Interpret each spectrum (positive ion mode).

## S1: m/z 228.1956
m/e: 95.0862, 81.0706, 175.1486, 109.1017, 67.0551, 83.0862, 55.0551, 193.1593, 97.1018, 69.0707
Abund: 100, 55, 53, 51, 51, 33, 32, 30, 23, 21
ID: Composition C13H26NO2+; not identified further. Confidence 1.00. tR 200 s.
Peak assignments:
193.1593: C13H21O+ loss of H2O + NH3
175.1486: C13H19+ loss of 2 H2O + NH3
109.1017: C8H13+
97.1018: C7H13+
95.0862: C7H11+
83.0862: C6H11+
81.0706: C6H9+
69.0707: C5H9+
67.0551: C5H7+
55.0551: C4H7+

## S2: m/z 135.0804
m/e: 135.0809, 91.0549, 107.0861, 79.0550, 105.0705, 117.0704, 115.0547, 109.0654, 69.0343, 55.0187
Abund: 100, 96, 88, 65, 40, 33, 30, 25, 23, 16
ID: Composition C9H11O+; not identified further. Confidence 1.00. tR 204 s.
Peak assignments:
135.0809: C9H11O+ precursor
117.0704: C9H9+ loss of H2O
109.0654: C7H9O+ loss of C2H2
107.0861: C8H11+ loss of CO
105.0705: C8H9+ loss of CH2O
91.0549: C7H7+ loss of C2H4O
79.0550: C6H7+ loss of C3H4O
69.0343: C4H5O+ loss of C5H6
55.0187: C3H3O+ loss of C6H8

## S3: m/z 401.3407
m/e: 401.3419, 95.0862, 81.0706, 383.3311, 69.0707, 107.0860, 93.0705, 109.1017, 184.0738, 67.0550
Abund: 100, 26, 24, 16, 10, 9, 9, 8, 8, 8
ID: Level 2: cholestan-6-oxo-3,5-diol (LMST01010126) | C27H46O3 | [M+H-H2O]+ | CC(C)CCCC(C)C1CCC2C3CC(=O)C4(O)CC(O)CCC4(C)C3CCC12C. tR 205 s.
Peak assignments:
401.3419: C27H45O2+ precursor
383.3311: C27H43O+ loss of H2O
109.1017: C8H13+
107.0860: C8H11+
95.0862: C7H11+
93.0705: C7H9+
81.0706: C6H9+
69.0707: C5H9+
67.0550: C5H7+

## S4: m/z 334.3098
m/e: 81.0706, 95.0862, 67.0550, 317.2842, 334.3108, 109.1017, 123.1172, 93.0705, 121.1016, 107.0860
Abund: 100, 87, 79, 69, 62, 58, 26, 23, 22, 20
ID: Composition C22H40NO+; not identified further. Likely class: Fatty Acyls. Confidence 1.00. tR 201 s.
Peak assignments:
334.3108: C22H40NO+ precursor
317.2842: C22H37O+ loss of NH3
123.1172: C9H15+
121.1016: C9H13+
109.1017: C8H13+
107.0860: C8H11+
95.0862: C7H11+
93.0705: C7H9+
81.0706: C6H9+
67.0550: C5H7+

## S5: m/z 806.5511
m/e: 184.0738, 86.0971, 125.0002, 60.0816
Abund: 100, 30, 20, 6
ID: Composition C42H81NO11P+; not identified further. Confidence 0.96. tR 195 s.
Peak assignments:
184.0738: C5H15NO4P+
125.0002: C2H6O4P+
86.0971: C5H12N+
60.0816: C3H10N+

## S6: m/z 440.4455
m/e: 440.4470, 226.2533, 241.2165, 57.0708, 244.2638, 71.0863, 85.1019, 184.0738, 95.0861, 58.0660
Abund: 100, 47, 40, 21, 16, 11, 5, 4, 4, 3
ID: C28H58NO2+; most likely C28H57NO2 as [M+H]+. No structure assigned. Confidence 0.99. tR 201 s.
Peak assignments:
440.4470: C28H58NO2+ precursor
244.2638: C15H34NO+
241.2165: C15H29O2+
226.2533: C15H32N+
95.0861: C7H11+
85.1019: C6H13+
71.0863: C5H11+
58.0660: C3H8N+
57.0708: C4H9+

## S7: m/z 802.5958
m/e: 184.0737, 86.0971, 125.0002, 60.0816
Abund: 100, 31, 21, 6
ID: Lipid PC 36:2;O (C44H84NO9P, [M+H]+); chains and positions are not fixed. Confidence 0.93. tR 202 s.
Peak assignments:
184.0737: C5H15NO4P+
125.0002: C2H6O4P+
86.0971: C5H12N+
60.0816: C3H10N+

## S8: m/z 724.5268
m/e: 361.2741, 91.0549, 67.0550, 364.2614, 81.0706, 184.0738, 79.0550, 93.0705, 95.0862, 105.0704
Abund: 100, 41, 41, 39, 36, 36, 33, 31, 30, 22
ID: Composition C41H75NO7P+; not identified further. Confidence 1.00. tR 197 s.
Peak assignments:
364.2614: C18H39NO4P+
361.2741: C23H37O3+
184.0738: C5H15NO4P+
105.0704: C8H9+
95.0862: C7H11+
93.0705: C7H9+
91.0549: C7H7+
81.0706: C6H9+
79.0550: C6H7+
67.0550: C5H7+

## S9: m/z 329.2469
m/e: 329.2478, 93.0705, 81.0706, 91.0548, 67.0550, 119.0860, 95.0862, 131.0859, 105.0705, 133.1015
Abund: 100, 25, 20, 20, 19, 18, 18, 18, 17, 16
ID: Composition C22H33O2+; not identified further. Confidence 1.00. tR 195 s.
Peak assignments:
329.2478: C22H33O2+ precursor
133.1015: C10H13+
131.0859: C10H11+
119.0860: C9H11+
105.0705: C8H9+
95.0862: C7H11+
93.0705: C7H9+
91.0548: C7H7+
81.0706: C6H9+
67.0550: C5H7+

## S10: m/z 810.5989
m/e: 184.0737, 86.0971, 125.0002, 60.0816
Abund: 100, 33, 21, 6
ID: Lipid: PC 38:4 (C46H84NO8P, [M+H]+). Sum composition; the individual chains are not resolved. tR 197 s.
Peak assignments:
184.0737: C5H15NO4P+
125.0002: C2H6O4P+
86.0971: C5H12N+
60.0816: C3H10N+

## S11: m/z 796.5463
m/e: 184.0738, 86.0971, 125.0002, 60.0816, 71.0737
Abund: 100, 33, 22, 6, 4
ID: Composition C42H80NNaO9P+; not identified further. Another ion of the same compound would help confirm this. Confidence 0.93. tR 203 s.
Peak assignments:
86.0971: C5H12N+
60.0816: C3H10N+

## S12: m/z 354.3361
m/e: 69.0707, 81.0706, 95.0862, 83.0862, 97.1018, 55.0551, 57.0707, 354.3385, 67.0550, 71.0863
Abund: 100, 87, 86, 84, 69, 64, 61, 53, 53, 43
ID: Level 3: related to FA 22:1 amide, with +O (+15.9949 Da). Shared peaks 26, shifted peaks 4. So [M+H]+ of C22H43NO2. Most simply an extra oxygen (hydroxylated or oxidized form), position undetermined. The formula is firmer than the structure. tR 196 s.
Peak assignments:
354.3385: C22H44NO2+ precursor
97.1018: C7H13+
95.0862: C7H11+
83.0862: C6H11+
81.0706: C6H9+
71.0863: C5H11+
69.0707: C5H9+
67.0550: C5H7+
57.0707: C4H9+
55.0551: C4H7+

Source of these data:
Species: Mus musculus
Acquired on: Q Exactive Plus
Preparation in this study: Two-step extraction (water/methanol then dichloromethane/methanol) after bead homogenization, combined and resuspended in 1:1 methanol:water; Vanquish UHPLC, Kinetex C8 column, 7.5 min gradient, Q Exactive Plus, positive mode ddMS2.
Treatment: influenza A virus infection
Method: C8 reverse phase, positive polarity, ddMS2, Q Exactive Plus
Latitude and longitude as deposited: 35.19 N, 97.44 W
Health: influenza
Material: lung tissue
Extract: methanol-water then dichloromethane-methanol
Title: Influenza Lung Plasma Pos ddMS2 05082020
MassIVE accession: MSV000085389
